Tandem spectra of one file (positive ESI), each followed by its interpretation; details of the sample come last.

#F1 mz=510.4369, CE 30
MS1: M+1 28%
[57.071,14.0] C4H9+|[59.061,28.3]|[71.086,21.2] C5H11+|[79.057,11.5]|[85.102,15.5] C6H13+|[89.060,100.0]|[92.079,12.8]|[104.107,32.8]|[133.086,60.2]|[198.968,13.1]|[449.241,12.9]|[450.025,15.1]
Call: Ion formula C27H60NO7+; adduct and structure open. Class: Organooxygen compounds. Confidence 0.96. RT 445 s.

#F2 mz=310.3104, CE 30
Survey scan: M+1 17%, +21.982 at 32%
[55.041,43.6]|[57.071,64.4] C4H9+|[69.071,75.0] C5H9+|[71.086,75.2] C5H11+|[78.038,56.5]|[81.037,45.4]|[81.071,71.0] C6H9+|[83.086,96.6] C6H11+|[91.055,64.7] C7H7+|[95.086,60.1] C7H11+|[97.102,93.3] C7H13+|[121.101,53.0] C9H13+|[128.954,72.7]|[135.117,55.7] C10H15+|[310.311,100.0] C20H40NO+ (precursor)
Call: Ion formula C20H40NO+; adduct and structure open. Confidence 0.96. RT 486 s.

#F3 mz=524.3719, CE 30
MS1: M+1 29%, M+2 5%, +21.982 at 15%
[59.061,4.2]|[60.082,5.4] C3H10N+|[86.097,12.2] C5H12N+|[88.113,7.4] C5H14N+|[89.060,6.7]|[104.107,70.8] C5H14NO+|[133.086,5.7]|[184.073,100.0] C5H15NO4P+|[524.374,6.1] C26H55NO7P+ (precursor)
Call: [M+H]+ of LPC 18:0, C26H54NO7P (rule-based lipid annotation). RT 423 s.

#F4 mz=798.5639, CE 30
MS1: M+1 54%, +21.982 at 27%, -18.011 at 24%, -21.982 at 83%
[86.097,10.3] C5H12N+|[120.966,9.1]|[184.073,100.0] C5H15NO4P+|[185.077,5.3]|[339.289,6.2]|[459.247,4.7]
Call: [M+H]+ of PC 36:4;O, C44H80NO9P. Confidence 0.94. RT 526 s.

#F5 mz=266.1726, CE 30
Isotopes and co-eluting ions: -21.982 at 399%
[98.985,7.0]|[104.993,13.8]|[132.138,100.0] C7H18NO+|[133.142,12.5]|[146.154,17.9] C8H20NO+
Call: Ion formula C13H25NNaO3+; adduct and structure open. Another ion of the same compound would help confirm this. Confidence 0.98. RT 472 s.

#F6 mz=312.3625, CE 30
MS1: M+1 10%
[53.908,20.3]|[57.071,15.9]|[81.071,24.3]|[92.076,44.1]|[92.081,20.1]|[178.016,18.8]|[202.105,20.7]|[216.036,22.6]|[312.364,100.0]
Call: Unassigned. RT 501 s.

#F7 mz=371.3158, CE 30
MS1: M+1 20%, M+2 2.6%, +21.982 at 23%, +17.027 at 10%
[55.055,4.7] C4H7+|[57.071,14.5] C4H9+ (piece *CCCC)|[71.086,26.0] C5H11+|[83.050,5.6] C5H7O+|[92.078,6.6]|[101.060,41.5] C5H9O2+|[111.044,55.5] C6H7O2+|[112.048,4.1]|[129.055,100.0] C6H9O3+|[130.058,7.7]|[147.065,28.1] C6H11O4+|[368.424,8.4]|[369.427,7.5]
Call: Level 2: Di(2-ethylhexyl) adipate | C22H42O4 | [M+H]+ | C(CC)CC(CC)COC(=O)CCCCC(=O)OCC(CC)CCCC. (Lipids and lipid-like molecules / Fatty Acyls). RT 506 s.

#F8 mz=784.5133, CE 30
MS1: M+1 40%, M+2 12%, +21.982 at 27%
[81.071,4.7] C6H9+|[86.097,9.6] C5H12N+|[95.086,5.5] C7H11+|[120.967,5.9]|[184.073,100.0] C5H15NO4P+|[185.077,4.1]|[207.999,8.7]|[599.502,4.5]
Call: Likely formula C42H74NO10P ([M+H]+, ion C42H75NO10P+). Class: Glycerophospholipids. Confidence 0.90. RT 524 s.

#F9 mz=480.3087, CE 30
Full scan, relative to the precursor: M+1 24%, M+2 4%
[59.061,70.1]|[62.061,11.0] C2H8NO+|[71.086,8.1] C5H11+|[84.885,5.7]|[89.060,100.0] C4H9O2+|[92.076,7.7]|[104.108,29.8] C5H14NO+|[133.086,66.6] C6H13O3+|[136.940,7.1]|[177.112,12.4]|[184.074,7.1] C5H15NO4P+|[268.193,5.5] C15H26NO3+|[283.175,15.1]|[339.289,35.6]|[340.292,11.3]
Call: Ion formula C23H47NO7P+; adduct and structure open. Class: Glycerophospholipids. Confidence 0.97. RT 390 s.

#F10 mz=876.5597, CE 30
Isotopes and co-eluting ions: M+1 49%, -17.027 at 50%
[67.055,27.6] C5H7+|[71.086,17.2] C5H11+|[79.055,14.3] C6H7+|[81.070,26.0] C6H9+|[83.086,22.6] C6H11+|[85.102,18.7] C6H13+|[91.055,12.8] C7H7+|[93.071,13.0] C7H9+|[95.086,42.3] C7H11+|[97.102,16.8] C7H13+|[107.086,17.7] C8H11+|[109.102,29.9] C8H13+|[119.086,15.6] C9H11+|[121.101,21.9] C9H13+|[133.101,12.3] C10H13+|[277.217,13.8] C18H29O2+|[286.991,31.1]|[313.274,59.5] C19H37O3+|[599.505,39.9] C39H67O4+|[600.513,18.9] C35H71NO4P+|[601.518,100.0]|[602.522,17.5]
Call: Level 3: PI 36:4 | C45H79O13P | [M+NH4]+. Sum composition; the individual chains are not resolved. RT 521 s.

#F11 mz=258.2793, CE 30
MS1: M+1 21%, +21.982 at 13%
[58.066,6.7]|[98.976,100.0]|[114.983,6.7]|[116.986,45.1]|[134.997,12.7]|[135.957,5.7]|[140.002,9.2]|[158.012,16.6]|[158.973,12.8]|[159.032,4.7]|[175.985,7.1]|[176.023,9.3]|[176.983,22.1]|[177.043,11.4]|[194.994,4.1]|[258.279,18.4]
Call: No annotation. RT 383 s.

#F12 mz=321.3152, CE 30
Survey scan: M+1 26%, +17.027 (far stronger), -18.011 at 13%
[55.055,25.0] C4H7+|[57.071,29.0] C4H9+|[69.071,75.7] C5H9+|[71.086,32.9] C5H11+|[81.071,64.8] C6H9+|[83.086,59.1] C6H11+|[85.102,35.3] C6H13+|[92.075,29.9]|[95.086,79.2] C7H11+|[97.101,72.1] C7H13+|[98.976,30.2]|[104.993,46.9]|[107.086,46.7] C8H11+|[109.102,62.8] C8H13+|[121.102,41.0] C9H13+|[123.117,31.9] C9H15+|[277.233,27.4]|[321.315,100.0] C22H41O+ (precursor)
Call: Ion formula C22H41O+; adduct and structure open. Confidence 1.00. RT 529 s.

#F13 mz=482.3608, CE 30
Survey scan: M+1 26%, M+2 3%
[86.097,9.6] C5H12N+|[89.060,6.8]|[104.107,100.0] C5H14NO+|[105.111,6.0]|[125.000,5.1] C2H6O4P+|[133.086,4.7]|[184.073,14.2] C5H15NO4P+|[482.360,8.0] C24H53NO6P+ (precursor)
Call: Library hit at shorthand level: LPC O-16:0 | C24H52NO6P | [M+H]+. Compound class: ether lysophosphatidylcholine. RT 394 s.

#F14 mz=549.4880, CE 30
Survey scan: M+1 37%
[55.055,17.2] C4H7+|[57.071,90.5] C4H9+|[59.061,23.3]|[67.055,39.4] C5H7+|[69.071,40.7] C5H9+|[71.086,79.9] C5H11+|[81.071,77.8] C6H9+|[83.086,63.3] C6H11+|[85.102,70.6] C6H13+|[89.060,24.0]|[92.074,15.6]|[92.079,27.8]|[95.086,100.0] C7H11+|[97.102,53.1] C7H13+|[98.051,16.3]|[109.102,37.9] C8H13+|[121.101,27.6] C9H13+|[123.117,16.6] C9H15+|[135.117,34.8] C10H15+|[136.940,36.2]|[493.082,13.2]|[549.488,52.1] C35H65O4+ (precursor)
Call: Likely formula C35H66O5 ([M+H-H2O]+, ion C35H65O4+). Class: Glycerolipids. Confidence 0.93. RT 513 s.

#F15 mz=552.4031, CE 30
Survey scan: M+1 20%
[59.061,15.2]|[62.092,12.1]|[80.894,13.6]|[104.107,98.5] C5H14NO+|[184.074,100.0] C5H15NO4P+|[285.013,17.4]|[355.070,23.7]|[423.484,14.9]|[502.987,12.9]
Call: Lipid: LPC 20:0 (C28H58NO7P, [M+H]+). RT 433 s.

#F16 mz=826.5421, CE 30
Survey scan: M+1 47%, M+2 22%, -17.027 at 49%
[61.932,8.1]|[71.086,19.5] C5H11+|[73.986,10.4]|[81.070,21.1] C6H9+|[83.086,12.1] C6H11+|[85.102,13.8] C6H13+|[86.097,13.6]|[91.046,10.0]|[93.115,10.0]|[95.086,23.4] C7H11+|[97.102,10.0] C7H13+|[109.101,12.7] C8H13+|[118.888,10.4]|[184.074,100.0] C5H15NO4P+|[211.205,9.9]|[549.488,56.7] C35H65O4+|[550.491,32.8]|[565.971,10.1]
Call: Ion formula probably C41H81NO13P+. Another ion of the same compound would help confirm this. Confidence 0.76. RT 511 s.

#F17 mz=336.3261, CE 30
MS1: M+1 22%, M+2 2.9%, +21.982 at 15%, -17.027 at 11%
[57.071,23.8] C4H9+|[67.055,50.4] C5H7+|[69.071,77.1] C5H9+|[71.086,43.8] C5H11+|[81.071,77.1] C6H9+|[83.086,74.8] C6H11+|[91.063,24.6]|[95.086,100.0] C7H11+|[97.102,27.5] C7H13+|[104.993,29.6]|[109.102,78.1] C8H13+|[111.117,51.2] C8H15+|[123.117,31.8] C9H15+|[128.953,35.9]|[135.116,30.9] C10H15+|[175.148,28.2] C13H19+|[277.896,28.7]|[319.298,80.3]
Call: Ion formula C22H42NO+; adduct and structure open. Confidence 0.96. RT 498 s.

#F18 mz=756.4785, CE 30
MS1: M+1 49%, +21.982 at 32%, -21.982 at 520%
[75.073,9.5]|[95.086,12.1] C7H11+|[120.966,23.2]|[184.074,100.0]|[207.998,68.3]|[219.110,11.3]|[236.268,10.9]|[280.159,10.4]|[315.298,10.9]|[372.335,12.0]|[460.476,12.3]
Call: Ion formula C38H72NNaO10P+; adduct and structure open. Class: Glycerophospholipids. Confidence 0.97. RT 522 s.

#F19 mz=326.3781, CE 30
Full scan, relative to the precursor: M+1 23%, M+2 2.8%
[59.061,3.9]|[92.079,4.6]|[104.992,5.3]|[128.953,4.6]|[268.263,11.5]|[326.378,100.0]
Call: Unassigned. RT 390 s.

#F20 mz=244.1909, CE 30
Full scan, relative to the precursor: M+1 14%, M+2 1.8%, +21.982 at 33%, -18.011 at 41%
[55.055,22.5] C4H7+|[57.071,24.2] C4H9+|[69.071,32.7] C5H9+|[81.071,58.8] C6H9+|[83.086,95.2] C6H11+|[95.086,30.1] C7H11+|[97.102,69.6] C7H13+|[98.976,40.2]|[99.081,18.5] C6H11O+|[101.009,20.6]|[104.992,24.3]|[107.086,26.3] C8H11+|[116.986,20.3]|[119.019,62.9]|[121.101,36.3] C9H13+|[137.030,16.3]|[142.035,36.3]|[160.045,37.9]|[161.040,19.4]|[161.066,33.0]|[163.148,100.0] C12H19+ (loss of CH7NO3)|[181.158,77.5] C12H21O+ (loss of CH5NO2)
Call: Ion formula C13H26NO3+; adduct and structure open. Confidence 1.00. RT 470 s.

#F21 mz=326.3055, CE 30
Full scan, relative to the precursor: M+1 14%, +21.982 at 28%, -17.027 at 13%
[50.967,34.6]|[62.061,78.0] C2H8NO+|[65.974,36.9]|[69.025,38.6]|[74.093,40.1]|[81.070,41.3] C6H9+|[98.984,46.1]|[104.992,73.6]|[107.968,39.7]|[214.000,38.8]|[241.920,47.8]|[268.264,100.0] C17H34NO+ (loss of C3H6O)
Call: NAE 18:1, C20H39NO2, [M+H]+; N-acylethanolamine by its class-specific fragments. RT 434 s.

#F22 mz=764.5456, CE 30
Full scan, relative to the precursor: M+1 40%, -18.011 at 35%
[57.071,22.2] C4H9+|[83.086,39.2] C6H11+|[92.079,31.7]|[95.086,39.1] C7H11+|[97.102,31.0] C7H13+|[109.101,23.9] C8H13+|[120.966,17.6]|[133.087,18.1]|[135.117,20.7] C10H15+|[184.073,97.8]|[186.014,17.9]|[234.902,18.4]|[253.083,19.6]|[313.272,39.3]|[339.289,43.1]|[575.504,100.0] C37H67O4+|[576.505,47.9]
Call: PG 34:2, C40H75O10P, [M+NH4]+; phosphatidylglycerol (or its isomer BMP) by its class-specific fragments. Only the total of carbons and double bonds is known. RT 522 s.

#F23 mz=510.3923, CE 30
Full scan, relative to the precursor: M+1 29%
[59.061,4.8]|[86.097,10.4] C5H12N+|[89.060,6.2]|[104.107,100.0] C5H14NO+|[105.111,6.5]|[125.000,6.1] C2H6O4P+|[184.074,20.6] C5H15NO4P+|[510.393,8.5] C26H57NO6P+ (precursor)
Call: [M+H]+ of LPC O-18:0, C26H56NO6P; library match, given at the level the spectrum supports. Compound class: ether lysophosphatidylcholine. RT 448 s.

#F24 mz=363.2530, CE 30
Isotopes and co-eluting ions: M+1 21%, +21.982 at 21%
[57.071,100.0] C4H9+|[88.113,13.3]|[91.055,15.2] C7H7+|[92.077,32.6]|[92.082,13.5]|[92.089,11.8]|[104.993,25.7]|[149.023,61.4] C8H5O3+|[258.279,17.3]
Call: Likely formula C22H34O4 ([M+H]+, ion C22H35O4+). Class: Benzene and substituted derivatives. Confidence 0.94. RT 464 s.
Candidates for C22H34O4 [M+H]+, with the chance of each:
  0.18 Diisoheptyl phthalate, CC(C)CCCCOC(=O)c1ccccc1C(=O)OCCCCC(C)C
  0.17 Diheptyl phthalate, CCCCCCCOC(=O)c1ccccc1C(=O)OCCCCCCC
  0.65 other

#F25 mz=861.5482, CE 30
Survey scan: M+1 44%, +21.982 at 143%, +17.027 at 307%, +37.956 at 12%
[66.947,7.2]|[67.055,30.1] C5H7+|[69.071,30.4] C5H9+|[71.086,26.8] C5H11+|[79.055,10.5] C6H7+|[81.070,41.6] C6H9+|[83.086,29.8] C6H11+|[85.102,10.1] C6H13+|[93.071,36.0] C7H9+|[95.086,57.5] C7H11+|[97.102,22.8] C7H13+|[107.086,17.7] C8H11+|[109.102,35.1] C8H13+|[111.117,8.0] C8H15+|[121.102,20.4] C9H13+|[123.117,9.8] C9H15+|[135.117,21.5] C10H15+|[163.148,17.0] C12H19+|[313.274,8.6] C19H37O3+|[601.520,100.0] C39H69O4+|[602.523,44.8]|[603.525,13.4]
Call: Likely formula C45H81O13P ([M+H]+, ion C45H82O13P+). Class: Glycerophospholipids. Confidence 0.95. RT 527 s.

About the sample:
Source: Homo sapiens
Acquired on: Thermo Q Exactive Orbitrap
Study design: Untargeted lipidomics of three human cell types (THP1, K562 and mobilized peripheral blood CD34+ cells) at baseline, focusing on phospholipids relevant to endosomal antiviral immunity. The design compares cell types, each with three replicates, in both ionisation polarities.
Genotype: IFITM3 overexpression
Strain: THP1
Material: cultured cells
Sample: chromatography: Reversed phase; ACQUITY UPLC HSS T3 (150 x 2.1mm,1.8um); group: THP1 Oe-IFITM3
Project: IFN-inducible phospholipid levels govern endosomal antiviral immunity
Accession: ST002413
